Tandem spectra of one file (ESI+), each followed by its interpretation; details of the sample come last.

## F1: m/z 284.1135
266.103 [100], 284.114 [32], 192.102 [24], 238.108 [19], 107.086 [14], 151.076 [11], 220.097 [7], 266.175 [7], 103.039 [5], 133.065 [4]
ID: C13H18NO6+; most likely C13H17NO6 as [M+H]+. No structure assigned. Estimated probability 0.94. RT = 192 s.
Peak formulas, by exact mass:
  m/z 103.039 C4H7O3+
  m/z 107.086 C8H11+
  m/z 133.065 C9H9O+
  m/z 151.076 C9H11O2+
  m/z 192.102 C11H14NO2+ (loss of C2H4O4)
  m/z 220.097 C12H14NO3+ (loss of CH2O2 + H2O)
  m/z 238.108 C12H16NO4+ (loss of CH2O2)
  m/z 266.103 C13H16NO5+ (loss of H2O)
  m/z 284.114 C13H18NO6+ (precursor)

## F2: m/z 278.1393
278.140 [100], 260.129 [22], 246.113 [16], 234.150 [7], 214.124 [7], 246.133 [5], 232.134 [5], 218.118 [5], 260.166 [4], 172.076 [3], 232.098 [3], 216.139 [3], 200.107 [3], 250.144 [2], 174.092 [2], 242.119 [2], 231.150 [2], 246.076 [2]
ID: The ion is C15H20NO4+. Estimated probability 0.99. RT = 194 s.
Peak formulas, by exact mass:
  m/z 172.076 C11H10NO+
  m/z 174.092 C11H12NO+
  m/z 200.107 C13H14NO+ (loss of C2H6O3)
  m/z 216.139 C14H18NO+ (loss of CH2O3)
  m/z 218.118 C13H16NO2+ (loss of C2H4O2)
  m/z 232.098 C13H14NO3+ (loss of C2H6O)
  m/z 232.134 C14H18NO2+ (loss of CH2O2)
  m/z 234.150 C14H20NO2+ (loss of CO2)
  m/z 246.113 C14H16NO3+ (loss of CH4O)
  m/z 250.144 C14H20NO3+ (loss of CO)
  m/z 260.129 C15H18NO3+ (loss of H2O)
  m/z 278.140 C15H20NO4+ (precursor)

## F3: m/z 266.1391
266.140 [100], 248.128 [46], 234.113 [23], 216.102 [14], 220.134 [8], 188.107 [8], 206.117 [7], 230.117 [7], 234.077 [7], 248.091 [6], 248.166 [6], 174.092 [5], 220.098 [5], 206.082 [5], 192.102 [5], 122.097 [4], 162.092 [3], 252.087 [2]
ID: The ion is C14H20NO4+. Estimated probability 1.00. RT = 195 s.
Peak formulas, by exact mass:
  m/z 122.097 C8H12N+
  m/z 162.092 C10H12NO+
  m/z 174.092 C11H12NO+ (loss of C3H8O3)
  m/z 188.107 C12H14NO+ (loss of C2H6O3)
  m/z 192.102 C11H14NO2+ (loss of C3H6O2)
  m/z 206.082 C11H12NO3+ (loss of C3H8O)
  m/z 206.117 C12H16NO2+ (loss of C2H4O2)
  m/z 216.102 C13H14NO2+ (loss of CH6O2)
  m/z 220.134 C13H18NO2+ (loss of CH2O2)
  m/z 230.117 C14H16NO2+ (loss of 2 H2O)
  m/z 234.113 C13H16NO3+ (loss of CH4O)
  m/z 248.128 C14H18NO3+ (loss of H2O)
  m/z 266.140 C14H20NO4+ (precursor)

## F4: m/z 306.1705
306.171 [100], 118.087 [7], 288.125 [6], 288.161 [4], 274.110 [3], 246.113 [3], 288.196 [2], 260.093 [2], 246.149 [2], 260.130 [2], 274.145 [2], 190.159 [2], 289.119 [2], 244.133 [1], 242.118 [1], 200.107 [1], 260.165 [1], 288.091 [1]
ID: The ion is C17H24NO4+. Estimated probability 0.97. RT = 196 s.
Peak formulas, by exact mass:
  m/z 118.087 C5H12NO2+
  m/z 190.159 C13H20N+
  m/z 200.107 C13H14NO+
  m/z 242.118 C15H16NO2+ (loss of C2H8O2)
  m/z 244.133 C15H18NO2+ (loss of C2H6O2)
  m/z 246.113 C14H16NO3+ (loss of C3H8O)
  m/z 246.149 C15H20NO2+ (loss of C2H4O2)
  m/z 260.165 C16H22NO2+ (loss of CH2O2)
  m/z 274.145 C16H20NO3+ (loss of CH4O)
  m/z 288.161 C17H22NO3+ (loss of H2O)
  m/z 306.171 C17H24NO4+ (precursor)

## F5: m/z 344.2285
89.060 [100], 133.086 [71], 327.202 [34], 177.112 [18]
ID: [M+NH4]+ of C14H30O8: heptaethylene glycol, OCCOCCOCCOCCOCCOCCOCCO. Likely class: Organooxygen compounds. Estimated probability 0.96. RT = 200 s.
Peak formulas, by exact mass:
  m/z 89.060 C4H9O2+ (*CCOCCO)
  m/z 133.086 C6H13O3+ (*CCOCCOCCO)
  m/z 177.112 C8H17O4+ (*CCOCCOCCOCCO)
  m/z 327.202 C14H31O8+ (loss of NH3)
Structure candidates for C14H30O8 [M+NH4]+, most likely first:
  96% heptaethylene glycol, OCCOCCOCCOCCOCCOCCOCCO
  4% none of these

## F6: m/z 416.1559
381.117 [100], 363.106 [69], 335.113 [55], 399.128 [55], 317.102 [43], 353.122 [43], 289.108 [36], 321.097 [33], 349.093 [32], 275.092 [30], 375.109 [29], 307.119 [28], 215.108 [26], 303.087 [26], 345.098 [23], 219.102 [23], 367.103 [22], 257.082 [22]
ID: C18H26NO10+; most likely C18H22O10 as [M+NH4]+. No structure assigned. Estimated probability 0.95. RT = 201 s.
Peak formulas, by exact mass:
  m/z 215.108 C14H15O2+
  m/z 219.102 C13H15O3+
  m/z 257.082 C15H13O4+
  m/z 275.092 C15H15O5+
  m/z 289.108 C16H17O5+
  m/z 303.087 C16H15O6+
  m/z 307.119 C16H19O6+
  m/z 317.102 C17H17O6+ (loss of CH9NO4)
  m/z 321.097 C16H17O7+ (loss of C2H9NO3)
  m/z 335.113 C17H19O7+ (loss of CH7NO3)
  m/z 345.098 C18H17O7+ (loss of H9NO3)
  m/z 349.093 C17H17O8+ (loss of CH9NO2)
  m/z 367.103 C17H19O9+ (loss of CH7NO)
  m/z 381.117 C18H21O9+ (loss of H2O + NH3)
  m/z 399.128 C18H23O10+ (loss of NH3)

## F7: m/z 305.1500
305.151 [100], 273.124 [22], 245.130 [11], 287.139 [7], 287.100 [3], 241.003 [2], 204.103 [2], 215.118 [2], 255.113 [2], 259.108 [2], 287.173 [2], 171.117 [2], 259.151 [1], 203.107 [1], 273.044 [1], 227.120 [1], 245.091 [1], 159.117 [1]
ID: The ion is C16H21N2O4+. Estimated probability 0.99. RT = 202 s.
Peak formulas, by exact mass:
  m/z 159.117 C12H15+
  m/z 171.117 C13H15+
  m/z 203.107 C13H15O2+
  m/z 204.103 C12H14NO2+
  m/z 215.118 C13H15N2O+ (loss of C3H6O3)
  m/z 245.130 C14H17N2O2+ (loss of C2H4O2)
  m/z 255.113 C15H15N2O2+ (loss of CH6O2)
  m/z 259.108 C14H15N2O3+ (loss of C2H6O)
  m/z 273.124 C15H17N2O3+ (loss of CH4O)
  m/z 287.139 C16H19N2O3+ (loss of H2O)
  m/z 305.151 C16H21N2O4+ (precursor)

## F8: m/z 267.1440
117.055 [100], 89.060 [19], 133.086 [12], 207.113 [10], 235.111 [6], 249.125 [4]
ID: C11H23O7+; most likely C11H22O7 as [M+H]+. No structure assigned. Estimated probability 0.98. RT = 203 s.
Peak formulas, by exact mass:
  m/z 89.060 C4H9O2+
  m/z 117.055 C5H9O3+
  m/z 133.086 C6H13O3+
Structure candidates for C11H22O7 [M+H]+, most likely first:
  22% COC(=O)COCCOCCOCCOCCO
  78% none of these

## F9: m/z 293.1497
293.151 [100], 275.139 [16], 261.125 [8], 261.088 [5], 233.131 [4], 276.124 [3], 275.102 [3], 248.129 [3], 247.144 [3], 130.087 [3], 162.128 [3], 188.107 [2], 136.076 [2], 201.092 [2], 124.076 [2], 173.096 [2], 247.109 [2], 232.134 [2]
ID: Best ion formula, uncertain: C15H21N2O4+. Estimated probability 0.89. RT = 204 s.
Peak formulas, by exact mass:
  m/z 124.076 C7H10NO+
  m/z 130.087 C6H12NO2+
  m/z 136.076 C8H10NO+
  m/z 162.128 C11H16N+
  m/z 173.096 C12H13O+
  m/z 188.107 C12H14NO+
  m/z 232.134 C14H18NO2+ (loss of CH3NO2)
  m/z 247.109 C13H15N2O3+ (loss of C2H6O)
  m/z 247.144 C14H19N2O2+ (loss of CH2O2)
  m/z 248.129 C14H18NO3+ (loss of CH3NO)
  m/z 261.125 C14H17N2O3+ (loss of CH4O)
  m/z 275.139 C15H19N2O3+ (loss of H2O)
  m/z 293.151 C15H21N2O4+ (precursor)

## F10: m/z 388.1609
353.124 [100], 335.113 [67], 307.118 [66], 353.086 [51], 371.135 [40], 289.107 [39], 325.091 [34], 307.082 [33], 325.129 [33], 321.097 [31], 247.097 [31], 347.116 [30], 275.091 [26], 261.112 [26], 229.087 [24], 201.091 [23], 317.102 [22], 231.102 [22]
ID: C17H26NO9+; most likely C17H22O9 as [M+NH4]+. No structure assigned. Estimated probability 0.94. RT = 204 s.
Peak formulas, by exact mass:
  m/z 201.091 C13H13O2+
  m/z 231.102 C14H15O3+
  m/z 247.097 C14H15O4+
  m/z 261.112 C15H17O4+
  m/z 275.091 C15H15O5+
  m/z 289.107 C16H17O5+ (loss of CH9NO4)
  m/z 307.082 C15H15O7+ (loss of C2H11NO2)
  m/z 307.118 C16H19O6+ (loss of CH7NO3)
  m/z 317.102 C17H17O6+ (loss of H9NO3)
  m/z 321.097 C16H17O7+ (loss of CH9NO2)
  m/z 325.091 C15H17O8+ (loss of C2H9NO)
  m/z 325.129 C16H21O7+ (loss of CH5NO2)
  m/z 335.113 C17H19O7+ (loss of 2 H2O + NH3)
  m/z 353.124 C17H21O8+ (loss of H2O + NH3)
  m/z 371.135 C17H23O9+ (loss of NH3)

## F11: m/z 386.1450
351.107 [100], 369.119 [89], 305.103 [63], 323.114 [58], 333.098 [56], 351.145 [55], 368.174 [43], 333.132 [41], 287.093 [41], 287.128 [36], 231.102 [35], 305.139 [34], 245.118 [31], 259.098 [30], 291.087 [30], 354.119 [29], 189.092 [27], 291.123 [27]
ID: The ion is C17H24NO9+. Estimated probability 1.00. RT = 209 s.
Peak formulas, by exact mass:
  m/z 189.092 C12H13O2+
  m/z 231.102 C14H15O3+
  m/z 245.118 C15H17O3+
  m/z 259.098 C15H15O4+
  m/z 287.093 C16H15O5+ (loss of CH9NO4)
  m/z 291.087 C15H15O6+ (loss of C2H9NO3)
  m/z 291.123 C16H19O5+ (loss of CH5NO4)
  m/z 305.103 C16H17O6+ (loss of CH7NO3)
  m/z 323.114 C16H19O7+ (loss of CH5NO2)
  m/z 333.098 C17H17O7+ (loss of 2 H2O + NH3)
  m/z 351.107 C17H19O8+ (loss of H2O + NH3)
  m/z 354.119 C16H20NO8+ (loss of CH4O)
  m/z 369.119 C17H21O9+ (loss of NH3)

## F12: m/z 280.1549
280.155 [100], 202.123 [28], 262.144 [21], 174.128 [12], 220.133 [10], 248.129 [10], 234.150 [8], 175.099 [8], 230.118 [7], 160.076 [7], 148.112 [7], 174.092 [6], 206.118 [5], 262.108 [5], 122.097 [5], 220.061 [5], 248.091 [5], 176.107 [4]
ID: The ion is C15H22NO4+. Estimated probability 1.00. RT = 213 s.
Peak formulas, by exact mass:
  m/z 122.097 C8H12N+
  m/z 148.112 C10H14N+
  m/z 160.076 C10H10NO+
  m/z 174.092 C11H12NO+
  m/z 174.128 C12H16N+
  m/z 175.099 C11H13NO+•
  m/z 176.107 C11H14NO+
  m/z 202.123 C13H16NO+ (loss of C2H6O3)
  m/z 206.118 C12H16NO2+ (loss of C3H6O2)
  m/z 220.133 C13H18NO2+ (loss of C2H4O2)
  m/z 230.118 C14H16NO2+ (loss of CH6O2)
  m/z 234.150 C14H20NO2+ (loss of CH2O2)
  m/z 248.129 C14H18NO3+ (loss of CH4O)
  m/z 262.144 C15H20NO3+ (loss of H2O)
  m/z 280.155 C15H22NO4+ (precursor)

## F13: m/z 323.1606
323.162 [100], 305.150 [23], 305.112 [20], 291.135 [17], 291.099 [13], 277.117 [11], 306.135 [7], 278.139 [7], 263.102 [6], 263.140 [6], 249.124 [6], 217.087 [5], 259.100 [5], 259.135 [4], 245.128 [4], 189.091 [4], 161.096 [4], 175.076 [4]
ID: The ion is C16H23N2O5+. Estimated probability 0.97. RT = 213 s.
Peak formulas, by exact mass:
  m/z 161.096 C11H13O+
  m/z 175.076 C11H11O2+
  m/z 189.091 C12H13O2+
  m/z 217.087 C13H13O3+
  m/z 245.128 C14H17N2O2+ (loss of C2H6O3)
  m/z 249.124 C13H17N2O3+ (loss of C3H6O2)
  m/z 263.140 C14H19N2O3+ (loss of C2H4O2)
  m/z 278.139 C15H20NO4+ (loss of CH3NO)
  m/z 291.135 C15H19N2O4+ (loss of CH4O)
  m/z 305.150 C16H21N2O4+ (loss of H2O)
  m/z 323.162 C16H23N2O5+ (precursor)

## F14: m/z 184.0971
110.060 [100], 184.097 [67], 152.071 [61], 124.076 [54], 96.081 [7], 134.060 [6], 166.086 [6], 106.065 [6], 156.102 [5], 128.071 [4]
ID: C9H14NO3+; most likely C9H13NO3 as [M+H]+. No structure assigned. Estimated probability 0.81. RT = 218 s.
Peak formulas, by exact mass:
  m/z 96.081 C6H10N+ (loss of C3H4O3)
  m/z 106.065 C7H8N+ (loss of C2H6O3)
  m/z 110.060 C6H8NO+ (loss of C3H6O2)
  m/z 124.076 C7H10NO+ (loss of C2H4O2)
  m/z 128.071 C6H10NO2+ (loss of C3H4O)
  m/z 134.060 C8H8NO+ (loss of CH6O2)
  m/z 152.071 C8H10NO2+ (loss of CH4O)
  m/z 156.102 C8H14NO2+ (loss of CO)
  m/z 166.086 C9H12NO2+ (loss of H2O)
  m/z 184.097 C9H14NO3+ (precursor)

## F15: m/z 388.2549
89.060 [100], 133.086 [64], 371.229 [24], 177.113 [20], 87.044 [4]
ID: [M+NH4]+ of C16H34O9: Octaethylene glycol, OCCOCCOCCOCCOCCOCCOCCOCCO. Estimated probability 0.91. RT = 219 s.
Peak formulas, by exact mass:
  m/z 87.044 C4H7O2+
  m/z 89.060 C4H9O2+ (*CCOCCO)
  m/z 133.086 C6H13O3+ (*CCOCCOCCO)
  m/z 177.113 C8H17O4+ (*CCOCCOCCOCCO)
  m/z 371.229 C16H35O9+ (loss of NH3)
Structure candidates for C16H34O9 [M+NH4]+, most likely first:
  91% Octaethylene glycol, OCCOCCOCCOCCOCCOCCOCCOCCO
  9% none of these

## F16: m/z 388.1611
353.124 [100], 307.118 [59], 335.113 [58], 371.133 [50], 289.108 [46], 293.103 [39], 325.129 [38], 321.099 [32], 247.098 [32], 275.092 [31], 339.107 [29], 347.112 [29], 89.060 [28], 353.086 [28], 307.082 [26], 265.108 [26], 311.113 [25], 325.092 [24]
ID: C17H26NO9+; most likely C17H22O9 as [M+NH4]+. No structure assigned. Estimated probability 0.94. RT = 225 s.
Peak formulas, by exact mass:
  m/z 89.060 C4H9O2+
  m/z 247.098 C14H15O4+
  m/z 265.108 C14H17O5+
  m/z 275.092 C15H15O5+
  m/z 289.108 C16H17O5+ (loss of CH9NO4)
  m/z 307.082 C15H15O7+ (loss of C2H11NO2)
  m/z 307.118 C16H19O6+ (loss of CH7NO3)
  m/z 311.113 C15H19O7+ (loss of C2H7NO2)
  m/z 325.092 C15H17O8+ (loss of C2H9NO)
  m/z 325.129 C16H21O7+ (loss of CH5NO2)
  m/z 335.113 C17H19O7+ (loss of 2 H2O + NH3)
  m/z 353.124 C17H21O8+ (loss of H2O + NH3)
  m/z 371.133 C17H23O9+ (loss of NH3)

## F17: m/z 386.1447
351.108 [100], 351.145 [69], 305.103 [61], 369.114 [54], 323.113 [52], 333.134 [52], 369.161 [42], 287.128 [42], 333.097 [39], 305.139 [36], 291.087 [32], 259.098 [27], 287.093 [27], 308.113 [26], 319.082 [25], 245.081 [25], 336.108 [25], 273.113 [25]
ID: The ion is C17H24NO9+. Estimated probability 1.00. RT = 229 s.
Peak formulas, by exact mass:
  m/z 245.081 C14H13O4+
  m/z 259.098 C15H15O4+
  m/z 273.113 C16H17O4+
  m/z 291.087 C15H15O6+ (loss of C2H9NO3)
  m/z 305.103 C16H17O6+ (loss of CH7NO3)
  m/z 308.113 C15H18NO6+ (loss of C2H6O3)
  m/z 319.082 C16H15O7+ (loss of CH9NO2)
  m/z 323.113 C16H19O7+ (loss of CH5NO2)
  m/z 333.097 C17H17O7+ (loss of 2 H2O + NH3)
  m/z 336.108 C16H18NO7+ (loss of CH6O2)
  m/z 351.108 C17H19O8+ (loss of H2O + NH3)

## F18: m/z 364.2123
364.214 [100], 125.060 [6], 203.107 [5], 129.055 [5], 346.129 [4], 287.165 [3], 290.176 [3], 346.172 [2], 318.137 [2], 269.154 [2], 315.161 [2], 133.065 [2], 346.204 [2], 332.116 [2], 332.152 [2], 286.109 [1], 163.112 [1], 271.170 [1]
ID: The ion is C20H30NO5+. Estimated probability 0.99. RT = 245 s.
Peak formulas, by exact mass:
  m/z 125.060 C7H9O2+
  m/z 129.055 C6H9O3+
  m/z 133.065 C9H9O+
  m/z 163.112 C11H15O+
  m/z 203.107 C13H15O2+
  m/z 269.154 C18H21O2+ (loss of C2H9NO3)
  m/z 271.170 C18H23O2+ (loss of C2H7NO3)
  m/z 287.165 C18H23O3+ (loss of C2H7NO2)
  m/z 290.176 C17H24NO3+ (loss of C3H6O2)
  m/z 364.214 C20H30NO5+ (precursor)

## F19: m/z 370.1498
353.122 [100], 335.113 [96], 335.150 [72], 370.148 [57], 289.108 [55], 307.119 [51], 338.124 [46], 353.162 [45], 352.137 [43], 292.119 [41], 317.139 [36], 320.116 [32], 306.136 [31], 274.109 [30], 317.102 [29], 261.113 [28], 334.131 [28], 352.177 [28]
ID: The ion is C17H24NO8+. Estimated probability 0.99. RT = 246 s.
Peak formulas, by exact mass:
  m/z 261.113 C15H17O4+
  m/z 289.108 C16H17O5+ (loss of CH7NO3)
  m/z 292.119 C15H18NO5+ (loss of C2H6O3)
  m/z 307.119 C16H19O6+ (loss of CH5NO2)
  m/z 317.102 C17H17O6+ (loss of 2 H2O + NH3)
  m/z 335.113 C17H19O7+ (loss of H2O + NH3)
  m/z 338.124 C16H20NO7+ (loss of CH4O)
  m/z 353.122 C17H21O8+ (loss of NH3)
  m/z 370.148 C17H24NO8+ (precursor)

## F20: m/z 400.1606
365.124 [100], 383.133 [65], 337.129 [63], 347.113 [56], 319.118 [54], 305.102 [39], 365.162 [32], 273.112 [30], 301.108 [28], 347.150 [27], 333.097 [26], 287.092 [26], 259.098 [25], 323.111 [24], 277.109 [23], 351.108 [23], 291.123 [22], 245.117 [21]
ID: The ion is C18H26NO9+. Estimated probability 1.00. RT = 250 s.
Peak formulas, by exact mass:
  m/z 245.117 C15H17O3+
  m/z 259.098 C15H15O4+
  m/z 273.112 C16H17O4+
  m/z 287.092 C16H15O5+
  m/z 291.123 C16H19O5+
  m/z 301.108 C17H17O5+ (loss of CH9NO4)
  m/z 305.102 C16H17O6+ (loss of C2H9NO3)
  m/z 319.118 C17H19O6+ (loss of CH7NO3)
  m/z 333.097 C17H17O7+ (loss of CH9NO2)
  m/z 337.129 C17H21O7+ (loss of CH5NO2)
  m/z 347.113 C18H19O7+ (loss of 2 H2O + NH3)
  m/z 351.108 C17H19O8+ (loss of CH7NO)
  m/z 365.124 C18H21O8+ (loss of H2O + NH3)
  m/z 383.133 C18H23O9+ (loss of NH3)

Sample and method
Source given for the study: environmental samples
Mass spectrometer: Q Exactive
Extract: solid phase extraction (PPL), methanol
Method: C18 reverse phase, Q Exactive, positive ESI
Setting: Station M
Material: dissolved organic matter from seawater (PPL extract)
Project: Lab ETNP 2017 and 2018
